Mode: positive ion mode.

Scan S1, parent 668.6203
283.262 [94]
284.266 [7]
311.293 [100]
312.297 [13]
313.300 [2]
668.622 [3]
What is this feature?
Best ion formula, uncertain: C41H82NO5+. Retention time: 824 s.
Fragment ions: 283.262 = C18H35O2+; 311.293 = C20H39O2+; 668.622 = precursor

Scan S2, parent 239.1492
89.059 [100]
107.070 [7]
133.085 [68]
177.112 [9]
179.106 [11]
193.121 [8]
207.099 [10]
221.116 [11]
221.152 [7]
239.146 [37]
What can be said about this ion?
The ion is C10H23O6+. Likely class: Organooxygen compounds. May be an in-source fragment. Estimated probability 1.00. Retention time: 876 s.
Fragment ions: 89.059 = C4H9O2+; 107.070 = C4H11O3+; 133.085 = C6H13O3+; 177.112 = C8H17O4+; 239.146 = precursor

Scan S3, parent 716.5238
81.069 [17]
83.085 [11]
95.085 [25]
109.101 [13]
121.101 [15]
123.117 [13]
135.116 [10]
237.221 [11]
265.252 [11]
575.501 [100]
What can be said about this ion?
[M+H]+ of PE 34:2, C39H74NO8P (rule-based lipid annotation). Retention time: 733 s.
Fragment ions: 81.069 = C6H9+; 83.085 = C6H11+; 95.085 = C7H11+; 109.101 = C8H13+; 121.101 = C9H13+; 123.117 = C9H15+; 135.116 = C10H15+; 237.221 = C16H29O+; 265.252 = C18H33O+; 575.501 = C37H67O4+

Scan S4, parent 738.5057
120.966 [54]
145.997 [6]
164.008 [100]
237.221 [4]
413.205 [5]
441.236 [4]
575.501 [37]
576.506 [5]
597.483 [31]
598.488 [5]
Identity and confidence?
Ion C39H74NNaO8P+, likely [M+Na]+ of C39H74NO8P; structure open. Likely class: Glycerophospholipids. Estimated probability 0.91. Retention time: 788 s.
Fragment ions: 145.997 = C2H6NNaO3P+; 164.008 = C2H8NNaO4P+; 237.221 = C16H29O+; 413.205 = C19H35NaO6P+; 575.501 = C37H67O4+; 597.483 = C37H66NaO4+

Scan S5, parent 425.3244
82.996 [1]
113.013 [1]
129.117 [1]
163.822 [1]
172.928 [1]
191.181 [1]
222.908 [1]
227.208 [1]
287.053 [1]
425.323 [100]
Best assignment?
Unassigned. Retention time: 672 s.

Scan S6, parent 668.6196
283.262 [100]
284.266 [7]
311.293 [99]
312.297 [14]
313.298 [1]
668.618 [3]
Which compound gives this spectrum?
Best ion formula, uncertain: C41H82NO5+. Retention time: 786 s.
Fragment ions: 283.262 = C18H35O2+; 311.293 = C20H39O2+; 668.618 = precursor

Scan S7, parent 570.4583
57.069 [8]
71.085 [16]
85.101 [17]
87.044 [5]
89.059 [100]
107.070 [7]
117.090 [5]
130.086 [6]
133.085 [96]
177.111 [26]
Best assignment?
The ion is C29H64NO9+. Likely class: Organooxygen compounds. Estimated probability 0.97. Retention time: 685 s.
Fragment ions: 57.069 = C4H9+; 71.085 = C5H11+; 85.101 = C6H13+; 87.044 = C4H7O2+; 89.059 = C4H9O2+; 107.070 = C4H11O3+; 117.090 = C6H13O2+; 133.085 = C6H13O3+; 177.111 = C8H17O4+

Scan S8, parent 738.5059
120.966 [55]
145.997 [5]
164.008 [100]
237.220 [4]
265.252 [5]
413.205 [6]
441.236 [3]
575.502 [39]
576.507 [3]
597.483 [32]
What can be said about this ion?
Ion C39H74NNaO8P+, likely [M+Na]+ of C39H74NO8P; structure open. Likely class: Glycerophospholipids. Estimated probability 0.92. Retention time: 824 s.
Fragment ions: 145.997 = C2H6NNaO3P+; 164.008 = C2H8NNaO4P+; 237.220 = C16H29O+; 265.252 = C18H33O+; 413.205 = C19H35NaO6P+; 575.502 = C37H67O4+

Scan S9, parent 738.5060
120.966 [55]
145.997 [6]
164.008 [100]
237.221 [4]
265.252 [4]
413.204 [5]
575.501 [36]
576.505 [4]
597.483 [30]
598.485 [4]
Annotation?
Ion C39H74NNaO8P+, likely [M+Na]+ of C39H74NO8P; structure open. Likely class: Glycerophospholipids. Estimated probability 0.92. Retention time: 811 s.
Fragment ions: 145.997 = C2H6NNaO3P+; 164.008 = C2H8NNaO4P+; 237.221 = C16H29O+; 265.252 = C18H33O+; 413.204 = C19H35NaO6P+; 575.501 = C37H67O4+

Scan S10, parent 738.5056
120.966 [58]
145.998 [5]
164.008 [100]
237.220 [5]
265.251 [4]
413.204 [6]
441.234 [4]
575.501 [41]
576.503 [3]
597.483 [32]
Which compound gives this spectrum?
Ion C39H74NNaO8P+, likely [M+Na]+ of C39H74NO8P; structure open. Likely class: Glycerophospholipids. Estimated probability 0.92. Retention time: 772 s.
Fragment ions: 145.998 = C2H6NNaO3P+; 164.008 = C2H8NNaO4P+; 237.220 = C16H29O+; 413.204 = C19H35NaO6P+; 575.501 = C37H67O4+

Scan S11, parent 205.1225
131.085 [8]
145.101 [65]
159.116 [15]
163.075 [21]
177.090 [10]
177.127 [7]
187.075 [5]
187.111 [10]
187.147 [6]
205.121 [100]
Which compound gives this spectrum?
The ion is C13H17O2+. Estimated probability 1.00. Retention time: 903 s.
Fragment ions: 131.085 = C10H11+; 145.101 = C11H13+; 159.116 = C12H15+; 163.075 = C10H11O2+; 177.090 = C11H13O2+; 177.127 = C12H17O+; 187.111 = C13H15O+; 205.121 = precursor

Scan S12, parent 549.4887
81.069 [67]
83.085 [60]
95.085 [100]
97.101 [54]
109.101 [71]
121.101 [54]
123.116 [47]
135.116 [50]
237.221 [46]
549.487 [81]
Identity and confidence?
The ion is C35H65O4+. Likely class: Glycerolipids. Estimated probability 1.00. Retention time: 812 s.
Fragment ions: 81.069 = C6H9+; 83.085 = C6H11+; 95.085 = C7H11+; 97.101 = C7H13+; 109.101 = C8H13+; 121.101 = C9H13+; 123.116 = C9H15+; 135.116 = C10H15+; 237.221 = C16H29O+; 549.487 = precursor

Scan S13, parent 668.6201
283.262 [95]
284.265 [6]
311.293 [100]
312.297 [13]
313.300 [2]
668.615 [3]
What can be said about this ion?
Best ion formula, uncertain: C41H82NO5+. Retention time: 799 s.
Fragment ions: 283.262 = C18H35O2+; 311.293 = C20H39O2+; 668.615 = precursor

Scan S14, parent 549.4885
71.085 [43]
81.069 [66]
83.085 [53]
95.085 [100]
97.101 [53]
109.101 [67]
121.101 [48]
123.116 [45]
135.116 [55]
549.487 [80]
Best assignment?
The ion is C35H65O4+. Likely class: Glycerolipids. Estimated probability 1.00. Retention time: 833 s.
Fragment ions: 71.085 = C5H11+; 81.069 = C6H9+; 83.085 = C6H11+; 95.085 = C7H11+; 97.101 = C7H13+; 109.101 = C8H13+; 121.101 = C9H13+; 123.116 = C9H15+; 135.116 = C10H15+; 549.487 = precursor

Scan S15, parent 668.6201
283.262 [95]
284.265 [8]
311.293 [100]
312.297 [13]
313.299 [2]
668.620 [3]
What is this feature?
Best ion formula, uncertain: C41H82NO5+. Retention time: 788 s.
Fragment ions: 283.262 = C18H35O2+; 311.293 = C20H39O2+; 668.620 = precursor

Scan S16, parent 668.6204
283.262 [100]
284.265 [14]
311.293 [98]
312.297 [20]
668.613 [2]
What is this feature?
Best ion formula, uncertain: C41H82NO5+. Retention time: 781 s.
Fragment ions: 283.262 = C18H35O2+; 311.293 = C20H39O2+; 668.613 = precursor

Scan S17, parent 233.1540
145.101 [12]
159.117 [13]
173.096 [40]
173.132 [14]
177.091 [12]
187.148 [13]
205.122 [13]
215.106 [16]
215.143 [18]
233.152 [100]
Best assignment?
The ion is C15H21O2+. Estimated probability 1.00. Retention time: 907 s.
Fragment ions: 145.101 = C11H13+; 159.117 = C12H15+; 173.096 = C12H13O+; 173.132 = C13H17+; 177.091 = C11H13O2+; 187.148 = C14H19+; 205.122 = C13H17O2+; 215.143 = C15H19O+; 233.152 = precursor

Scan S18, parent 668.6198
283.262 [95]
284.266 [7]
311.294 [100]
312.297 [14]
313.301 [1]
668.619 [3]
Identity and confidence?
Best ion formula, uncertain: C41H82NO5+. Retention time: 813 s.
Fragment ions: 283.262 = C18H35O2+; 311.294 = C20H39O2+; 668.619 = precursor

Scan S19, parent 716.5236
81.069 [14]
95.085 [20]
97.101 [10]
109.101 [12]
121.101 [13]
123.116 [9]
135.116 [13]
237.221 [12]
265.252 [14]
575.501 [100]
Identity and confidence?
phosphatidylethanolamine; PE 34:2; C39H74NO8P; [M+H]+. Retention time: 745 s.
Fragment ions: 81.069 = C6H9+; 95.085 = C7H11+; 97.101 = C7H13+; 109.101 = C8H13+; 121.101 = C9H13+; 123.116 = C9H15+; 135.116 = C10H15+; 237.221 = C16H29O+; 265.252 = C18H33O+; 575.501 = C37H67O4+

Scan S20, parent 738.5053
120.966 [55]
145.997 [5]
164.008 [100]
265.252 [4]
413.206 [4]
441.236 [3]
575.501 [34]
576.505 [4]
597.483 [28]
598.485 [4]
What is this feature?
Ion C39H74NNaO8P+, likely [M+Na]+ of C39H74NO8P; structure open. Likely class: Glycerophospholipids. Estimated probability 0.91. Retention time: 786 s.
Fragment ions: 145.997 = C2H6NNaO3P+; 164.008 = C2H8NNaO4P+; 413.206 = C21H34O6P+; 575.501 = C37H67O4+; 597.483 = C37H66NaO4+

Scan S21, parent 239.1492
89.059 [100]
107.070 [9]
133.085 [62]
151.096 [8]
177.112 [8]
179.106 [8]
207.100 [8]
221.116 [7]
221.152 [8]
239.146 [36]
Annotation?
The ion is C10H23O6+. Likely class: Organooxygen compounds. May be an in-source fragment. Estimated probability 1.00. Retention time: 849 s.
Fragment ions: 89.059 = C4H9O2+; 107.070 = C4H11O3+; 133.085 = C6H13O3+; 151.096 = C6H15O4+; 177.112 = C8H17O4+; 239.146 = precursor

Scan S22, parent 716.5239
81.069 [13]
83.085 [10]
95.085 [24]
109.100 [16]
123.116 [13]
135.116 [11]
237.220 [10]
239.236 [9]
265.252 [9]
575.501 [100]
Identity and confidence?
Fragments are those of a phosphatidylethanolamine. Mass fits PE 34:2, C39H74NO8P, as [M+H]+. Retention time: 708 s.
Fragment ions: 81.069 = C6H9+; 83.085 = C6H11+; 95.085 = C7H11+; 109.100 = C8H13+; 123.116 = C9H15+; 135.116 = C10H15+; 237.220 = C16H29O+; 239.236 = C16H31O+; 265.252 = C18H33O+; 575.501 = C37H67O4+

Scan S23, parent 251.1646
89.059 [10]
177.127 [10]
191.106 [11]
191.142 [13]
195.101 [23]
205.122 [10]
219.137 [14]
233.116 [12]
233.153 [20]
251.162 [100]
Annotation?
The ion is C15H23O3+. Estimated probability 1.00. Retention time: 907 s.
Fragment ions: 177.127 = C12H17O+; 191.106 = C12H15O2+; 191.142 = C13H19O+; 195.101 = C11H15O3+; 205.122 = C13H17O2+; 219.137 = C14H19O2+; 233.153 = C15H21O2+; 251.162 = precursor

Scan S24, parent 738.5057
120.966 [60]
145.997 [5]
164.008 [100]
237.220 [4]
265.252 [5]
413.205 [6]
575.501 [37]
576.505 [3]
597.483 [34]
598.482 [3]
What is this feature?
Ion C39H74NNaO8P+, likely [M+Na]+ of C39H74NO8P; structure open. Likely class: Glycerophospholipids. Estimated probability 0.92. Retention time: 826 s.
Fragment ions: 145.997 = C2H6NNaO3P+; 164.008 = C2H8NNaO4P+; 237.220 = C16H29O+; 265.252 = C18H33O+; 413.205 = C19H35NaO6P+; 575.501 = C37H67O4+; 597.483 = C37H66NaO4+

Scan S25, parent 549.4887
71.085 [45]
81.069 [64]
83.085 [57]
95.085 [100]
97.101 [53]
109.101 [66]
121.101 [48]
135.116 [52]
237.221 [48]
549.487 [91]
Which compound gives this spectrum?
The ion is C35H65O4+. Likely class: Glycerolipids. Estimated probability 1.00. Retention time: 822 s.
Fragment ions: 71.085 = C5H11+; 81.069 = C6H9+; 83.085 = C6H11+; 95.085 = C7H11+; 97.101 = C7H13+; 109.101 = C8H13+; 121.101 = C9H13+; 135.116 = C10H15+; 237.221 = C16H29O+; 549.487 = precursor

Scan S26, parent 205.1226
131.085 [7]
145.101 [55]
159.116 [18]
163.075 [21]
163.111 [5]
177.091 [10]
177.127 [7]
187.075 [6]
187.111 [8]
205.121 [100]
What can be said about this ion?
The ion is C13H17O2+. Estimated probability 1.00. Retention time: 906 s.
Fragment ions: 131.085 = C10H11+; 145.101 = C11H13+; 159.116 = C12H15+; 163.075 = C10H11O2+; 163.111 = C11H15O+; 177.091 = C11H13O2+; 177.127 = C12H17O+; 187.111 = C13H15O+; 205.121 = precursor

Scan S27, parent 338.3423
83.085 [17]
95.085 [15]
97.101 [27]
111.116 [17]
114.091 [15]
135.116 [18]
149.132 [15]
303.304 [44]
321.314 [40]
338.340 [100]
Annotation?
[M+H]+ of FA 22:1 amide, C22H43NO; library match, given at the level the spectrum supports. Belongs to fatty acid amide. Retention time: 693 s.
Fragment ions: 83.085 = C6H11+; 95.085 = C7H11+; 97.101 = C7H13+; 111.116 = C8H15+; 114.091 = C6H12NO+; 135.116 = C10H15+; 149.132 = C11H17+; 303.304 = C22H39+; 321.314 = C22H41O+; 338.340 = precursor

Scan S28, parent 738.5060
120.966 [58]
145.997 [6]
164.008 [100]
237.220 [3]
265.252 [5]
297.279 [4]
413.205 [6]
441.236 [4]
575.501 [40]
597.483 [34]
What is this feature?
Ion C39H74NNaO8P+, likely [M+Na]+ of C39H74NO8P; structure open. Likely class: Glycerophospholipids. Estimated probability 0.92. Retention time: 763 s.
Fragment ions: 145.997 = C2H6NNaO3P+; 164.008 = C2H8NNaO4P+; 265.252 = C18H33O+; 413.205 = C19H35NaO6P+; 575.501 = C37H67O4+

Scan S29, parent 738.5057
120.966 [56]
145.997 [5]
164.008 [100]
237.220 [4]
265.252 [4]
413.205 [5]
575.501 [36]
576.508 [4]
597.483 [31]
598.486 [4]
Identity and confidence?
Ion C39H74NNaO8P+, likely [M+Na]+ of C39H74NO8P; structure open. Likely class: Glycerophospholipids. Estimated probability 0.91. Retention time: 773 s.
Fragment ions: 145.997 = C2H6NNaO3P+; 164.008 = C2H8NNaO4P+; 413.205 = C19H35NaO6P+; 575.501 = C37H67O4+

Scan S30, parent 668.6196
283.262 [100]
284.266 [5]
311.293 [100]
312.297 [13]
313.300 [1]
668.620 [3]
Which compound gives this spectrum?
Best ion formula, uncertain: C41H82NO5+. Retention time: 800 s.
Fragment ions: 283.262 = C18H35O2+; 311.293 = C20H39O2+; 668.620 = precursor

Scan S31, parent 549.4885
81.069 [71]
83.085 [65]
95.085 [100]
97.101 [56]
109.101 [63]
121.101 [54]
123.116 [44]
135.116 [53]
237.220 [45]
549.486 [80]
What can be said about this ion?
The ion is C35H65O4+. Likely class: Glycerolipids. Estimated probability 1.00. Retention time: 774 s.
Fragment ions: 81.069 = C6H9+; 83.085 = C6H11+; 95.085 = C7H11+; 97.101 = C7H13+; 109.101 = C8H13+; 121.101 = C9H13+; 123.116 = C9H15+; 135.116 = C10H15+; 237.220 = C16H29O+; 549.486 = precursor

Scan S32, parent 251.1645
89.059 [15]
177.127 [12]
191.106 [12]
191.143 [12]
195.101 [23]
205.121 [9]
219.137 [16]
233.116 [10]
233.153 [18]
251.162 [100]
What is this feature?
The ion is C15H23O3+. Estimated probability 1.00. Retention time: 905 s.
Fragment ions: 177.127 = C12H17O+; 191.106 = C12H15O2+; 191.143 = C13H19O+; 195.101 = C11H15O3+; 205.121 = C13H17O2+; 219.137 = C14H19O2+; 233.153 = C15H21O2+; 251.162 = precursor

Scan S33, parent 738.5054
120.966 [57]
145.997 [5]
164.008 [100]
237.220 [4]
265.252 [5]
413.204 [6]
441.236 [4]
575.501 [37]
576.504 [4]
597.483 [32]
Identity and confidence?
Ion C39H74NNaO8P+, likely [M+Na]+ of C39H74NO8P; structure open. Likely class: Glycerophospholipids. Estimated probability 0.92. Retention time: 813 s.
Fragment ions: 145.997 = C2H6NNaO3P+; 164.008 = C2H8NNaO4P+; 265.252 = C18H33O+; 413.204 = C19H35NaO6P+; 575.501 = C37H67O4+

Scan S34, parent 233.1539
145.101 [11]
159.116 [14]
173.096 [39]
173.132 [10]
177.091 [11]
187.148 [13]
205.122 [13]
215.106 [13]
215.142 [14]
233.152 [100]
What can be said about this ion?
The ion is C15H21O2+. Estimated probability 1.00. Retention time: 905 s.
Fragment ions: 145.101 = C11H13+; 159.116 = C12H15+; 173.096 = C12H13O+; 173.132 = C13H17+; 177.091 = C11H13O2+; 187.148 = C14H19+; 205.122 = C13H17O2+; 215.142 = C15H19O+; 233.152 = precursor

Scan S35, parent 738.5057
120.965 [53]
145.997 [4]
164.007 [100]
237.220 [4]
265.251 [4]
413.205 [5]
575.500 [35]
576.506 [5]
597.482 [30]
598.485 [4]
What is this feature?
Ion C39H74NNaO8P+, likely [M+Na]+ of C39H74NO8P; structure open. Likely class: Glycerophospholipids. Estimated probability 0.92. Retention time: 799 s.
Fragment ions: 145.997 = C2H6NNaO3P+; 164.007 = C2H8NNaO4P+; 237.220 = C16H29O+; 265.251 = C18H33O+; 413.205 = C19H35NaO6P+; 575.500 = C37H67O4+; 597.482 = C37H66NaO4+

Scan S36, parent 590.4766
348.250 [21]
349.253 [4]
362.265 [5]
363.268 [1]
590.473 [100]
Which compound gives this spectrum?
Ion C34H65NNaO5+, likely [M+Na]+ of C34H65NO5; structure open. Likely class: Carboxylic acids and derivatives. Estimated probability 0.99. Retention time: 823 s.
Structure candidates for C34H65NO5 [M+Na]+, most likely first: CC(C)CCCCCCCCCCCC(=O)OC(CCCCCCCCCCCC(C)C)CC(=O)NCC(=O)O: 30%; NAGly 15:0/17:0, CCCCCCCCCCCCCCC(=O)OC(CCCCCCCC)CCCCCCCC(=O)NCC(=O)O: 19%; CCCCCCCCCCCCCCC(CC(=O)NCC(=O)O)OC(=O)CCCCCCCCCCCC(C)C: 6%; something else: 45%
Fragment ions: 348.250 = C19H35NNaO3+; 362.265 = C20H37NNaO3+; 590.473 = precursor

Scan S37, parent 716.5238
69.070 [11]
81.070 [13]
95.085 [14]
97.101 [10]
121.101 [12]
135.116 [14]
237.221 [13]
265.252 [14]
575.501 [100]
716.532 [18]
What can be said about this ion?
[M+H]+ of PE 34:2, C39H74NO8P (rule-based lipid annotation). Retention time: 747 s.
Fragment ions: 69.070 = C5H9+; 81.070 = C6H9+; 95.085 = C7H11+; 97.101 = C7H13+; 121.101 = C9H13+; 135.116 = C10H15+; 237.221 = C16H29O+; 265.252 = C18H33O+; 575.501 = C37H67O4+

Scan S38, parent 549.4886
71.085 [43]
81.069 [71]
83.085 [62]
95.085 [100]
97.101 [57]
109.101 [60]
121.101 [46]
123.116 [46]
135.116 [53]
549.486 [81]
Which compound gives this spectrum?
The ion is C35H65O4+. Likely class: Glycerolipids. Estimated probability 1.00. Retention time: 776 s.
Fragment ions: 71.085 = C5H11+; 81.069 = C6H9+; 83.085 = C6H11+; 95.085 = C7H11+; 97.101 = C7H13+; 109.101 = C8H13+; 121.101 = C9H13+; 123.116 = C9H15+; 135.116 = C10H15+; 549.486 = precursor

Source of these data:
Source given for the study: environmental samples
Instrument: LTQ Orbitrap Elite
Latitude and longitude as deposited: 32.55 N, 117.08 W
Method: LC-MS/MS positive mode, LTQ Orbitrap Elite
Material: seawater or river water
Extract: PPL solid-phase extraction
Site: Tijuana River
Setting: river water (Tijuana River)
Study: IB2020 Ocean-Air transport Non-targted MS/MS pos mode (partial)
